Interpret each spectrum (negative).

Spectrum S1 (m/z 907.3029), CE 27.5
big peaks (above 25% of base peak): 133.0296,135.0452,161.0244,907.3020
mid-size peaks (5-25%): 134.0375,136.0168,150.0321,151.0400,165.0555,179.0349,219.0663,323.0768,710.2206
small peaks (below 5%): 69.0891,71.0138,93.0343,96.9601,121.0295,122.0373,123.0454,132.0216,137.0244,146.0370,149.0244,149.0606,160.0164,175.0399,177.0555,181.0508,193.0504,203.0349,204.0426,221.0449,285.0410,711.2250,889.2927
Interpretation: Ion C46H51O19-, likely [M-H]- of C46H52O19; structure open. Confidence 0.95.
Peak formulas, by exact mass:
907.3020 precursor
219.0663 C12H11O4-
193.0504 C10H9O4-
179.0349 C9H7O4-
177.0555 C10H9O3-
175.0399 C10H7O3-
165.0555 C9H9O3-
161.0244 C9H5O3-
151.0400 C8H7O3-
150.0321 C8H6O3-•
149.0244 C8H5O3-
135.0452 C8H7O2-
133.0296 C8H5O2-

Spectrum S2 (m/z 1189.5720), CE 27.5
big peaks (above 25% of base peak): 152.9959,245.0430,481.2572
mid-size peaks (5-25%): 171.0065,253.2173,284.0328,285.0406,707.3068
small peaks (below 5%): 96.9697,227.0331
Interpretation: Unknown.

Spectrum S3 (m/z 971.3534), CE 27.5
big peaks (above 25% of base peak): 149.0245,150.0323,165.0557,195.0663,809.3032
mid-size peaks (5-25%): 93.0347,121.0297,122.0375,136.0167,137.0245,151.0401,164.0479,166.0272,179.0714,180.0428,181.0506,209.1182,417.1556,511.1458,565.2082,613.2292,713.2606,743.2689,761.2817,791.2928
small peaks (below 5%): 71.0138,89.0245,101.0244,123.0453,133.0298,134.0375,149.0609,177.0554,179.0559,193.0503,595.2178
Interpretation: Ion C48H59O21-, likely [M-H]- of C48H60O21; structure open. Likely class: Lignan glycosides. Confidence 0.97.
Peak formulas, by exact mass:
809.3032 C42H49O16-
791.2928 C42H47O15-
761.2817 C41H45O14-
713.2606 C40H41O12-
613.2292 C32H37O12-
565.2082 C31H33O10-
511.1458 C23H27O13-
417.1556 C22H25O8-
209.1182 C12H17O3-
195.0663 C10H11O4-
181.0506 C9H9O4-
179.0714 C10H11O3-
179.0559 C6H11O6-
165.0557 C9H9O3-
151.0401 C8H7O3-
150.0323 C8H6O3-•
149.0609 C9H9O2-
149.0245 C8H5O3-
137.0245 C7H5O3-
122.0375 C7H6O2-•
121.0297 C7H5O2-
93.0347 C6H5O-
89.0245 C3H5O3-

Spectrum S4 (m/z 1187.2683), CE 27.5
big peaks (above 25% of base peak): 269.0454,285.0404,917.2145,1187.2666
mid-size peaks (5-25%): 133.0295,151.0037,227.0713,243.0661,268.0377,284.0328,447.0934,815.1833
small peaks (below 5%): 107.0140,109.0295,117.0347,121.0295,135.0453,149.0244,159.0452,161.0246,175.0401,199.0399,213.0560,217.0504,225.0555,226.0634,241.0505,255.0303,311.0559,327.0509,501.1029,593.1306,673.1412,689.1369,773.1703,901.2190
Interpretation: Composition C60H51O26-; not identified further. Confidence 0.99.
Peak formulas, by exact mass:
1187.2666 precursor
917.2145 C45H41O21-
815.1833 C41H35O18-
689.1369 C31H29O18-
447.0934 C21H19O11-
285.0404 C15H9O6-
284.0328 C15H8O6-•
269.0454 C15H9O5-
243.0661 C14H11O4-
227.0713 C14H11O3-
133.0295 C8H5O2-
117.0347 C8H5O-

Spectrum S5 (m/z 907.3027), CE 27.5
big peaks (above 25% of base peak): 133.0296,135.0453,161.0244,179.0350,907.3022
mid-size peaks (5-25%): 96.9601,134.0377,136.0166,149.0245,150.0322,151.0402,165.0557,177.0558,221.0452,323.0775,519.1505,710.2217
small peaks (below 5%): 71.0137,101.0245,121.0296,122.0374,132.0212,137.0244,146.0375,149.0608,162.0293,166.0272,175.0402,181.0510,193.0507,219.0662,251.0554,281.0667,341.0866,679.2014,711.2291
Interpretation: Ion C46H51O19-, likely [M-H]- of C46H52O19; structure open. Confidence 0.95.
Peak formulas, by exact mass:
907.3022 precursor
519.1505 C25H27O12-
323.0775 C15H15O8-
281.0667 C13H13O7-
221.0452 C11H9O5-
219.0662 C12H11O4-
179.0350 C9H7O4-
177.0558 C10H9O3-
165.0557 C9H9O3-
161.0244 C9H5O3-
151.0402 C8H7O3-
150.0322 C8H6O3-•
149.0608 C9H9O2-
149.0245 C8H5O3-
135.0453 C8H7O2-
133.0296 C8H5O2-

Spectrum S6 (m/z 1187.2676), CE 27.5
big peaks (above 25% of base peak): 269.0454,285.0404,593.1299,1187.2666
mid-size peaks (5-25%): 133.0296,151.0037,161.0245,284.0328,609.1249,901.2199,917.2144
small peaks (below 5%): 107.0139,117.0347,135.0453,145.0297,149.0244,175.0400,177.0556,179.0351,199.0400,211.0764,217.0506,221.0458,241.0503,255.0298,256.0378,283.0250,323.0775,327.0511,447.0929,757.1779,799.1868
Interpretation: Composition C60H51O26-; not identified further. Confidence 0.99.
Peak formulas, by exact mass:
1187.2666 precursor
917.2144 C45H41O21-
901.2199 C45H41O20-
447.0929 C21H19O11-
323.0775 C15H15O8-
285.0404 C15H9O6-
284.0328 C15H8O6-•
269.0454 C15H9O5-
161.0245 C9H5O3-
135.0453 C8H7O2-
133.0296 C8H5O2-

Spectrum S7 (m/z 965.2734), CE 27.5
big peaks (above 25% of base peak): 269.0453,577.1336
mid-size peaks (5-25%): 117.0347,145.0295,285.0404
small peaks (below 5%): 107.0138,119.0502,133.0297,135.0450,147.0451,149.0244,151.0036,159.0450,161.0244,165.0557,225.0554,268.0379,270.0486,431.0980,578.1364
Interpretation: Unassigned.

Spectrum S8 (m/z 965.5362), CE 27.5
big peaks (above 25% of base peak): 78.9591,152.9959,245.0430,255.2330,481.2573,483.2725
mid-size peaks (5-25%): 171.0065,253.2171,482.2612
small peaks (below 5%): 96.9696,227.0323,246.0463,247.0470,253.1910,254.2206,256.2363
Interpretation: No annotation.

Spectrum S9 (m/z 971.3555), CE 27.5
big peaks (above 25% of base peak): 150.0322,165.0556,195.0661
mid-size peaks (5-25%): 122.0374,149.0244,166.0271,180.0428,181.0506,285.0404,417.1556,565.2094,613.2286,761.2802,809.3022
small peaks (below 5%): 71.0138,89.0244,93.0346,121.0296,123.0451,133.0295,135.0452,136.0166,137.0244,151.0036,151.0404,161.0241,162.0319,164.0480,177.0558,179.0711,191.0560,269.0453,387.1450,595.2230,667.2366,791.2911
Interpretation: Ion C48H59O21-, likely [M-H]- of C48H60O21; structure open. Likely class: Lignan glycosides. Confidence 0.97.
Peak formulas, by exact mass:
809.3022 C42H49O16-
613.2286 C32H37O12-
565.2094 C31H33O10-
417.1556 C22H25O8-
285.0404 C15H9O6-
195.0661 C10H11O4-
181.0506 C9H9O4-
165.0556 C9H9O3-
150.0322 C8H6O3-•
149.0244 C8H5O3-
122.0374 C7H6O2-•
121.0296 C7H5O2-
93.0346 C6H5O-
